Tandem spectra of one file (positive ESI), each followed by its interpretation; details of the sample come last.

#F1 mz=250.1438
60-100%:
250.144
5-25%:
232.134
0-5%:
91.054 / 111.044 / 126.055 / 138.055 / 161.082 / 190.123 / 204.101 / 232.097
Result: Composition C14H20NO3+; not identified further. RT 84 s.
Peak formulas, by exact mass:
  250.144 C14H20NO3+ (precursor)
  232.134 C14H18NO2+ loss of H2O
  204.101 C12H14NO2+ loss of C2H6O
  190.123 C12H16NO+ loss of C2H4O2
  138.055 C7H8NO2+
  126.055 C6H8NO2+
  111.044 C6H7O2+
  91.054 C7H7+

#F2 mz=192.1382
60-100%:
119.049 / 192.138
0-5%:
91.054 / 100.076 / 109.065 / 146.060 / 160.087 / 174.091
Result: Composition C12H18NO+; not identified further. Likely class: Benzene and substituted derivatives. RT 85 s.
Peak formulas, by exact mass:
  192.138 C12H18NO+ (precursor)
  119.049 C8H7O+ loss of C4H11N
  100.076 C5H10NO+ loss of C7H8

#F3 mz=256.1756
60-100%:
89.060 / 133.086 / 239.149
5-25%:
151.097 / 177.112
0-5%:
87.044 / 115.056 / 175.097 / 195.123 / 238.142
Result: C10H22O6, seen as [M+NH4]+; assigned to pentaethylene glycol, OCCOCCOCCOCCOCCO. Likely class: Organooxygen compounds. RT 85 s.
Peak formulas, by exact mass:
  239.149 C10H23O6+ loss of NH3
  195.123 C8H19O5+ (piece *OCCOCCOCCOCCO)
  177.112 C8H17O4+ (piece *CCOCCOCCOCCO)
  151.097 C6H15O4+ (piece *OCCOCCOCCO)
  133.086 C6H13O3+ (piece *CCOCCOCCO)
  89.060 C4H9O2+ (piece *CCOCCO)
Possible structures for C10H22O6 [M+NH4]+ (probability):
  pentaethylene glycol, OCCOCCOCCOCCOCCO: 91%
  something else: 9%

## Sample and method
Source given for the study: environmental samples
Acquired on: Q Exactive
Study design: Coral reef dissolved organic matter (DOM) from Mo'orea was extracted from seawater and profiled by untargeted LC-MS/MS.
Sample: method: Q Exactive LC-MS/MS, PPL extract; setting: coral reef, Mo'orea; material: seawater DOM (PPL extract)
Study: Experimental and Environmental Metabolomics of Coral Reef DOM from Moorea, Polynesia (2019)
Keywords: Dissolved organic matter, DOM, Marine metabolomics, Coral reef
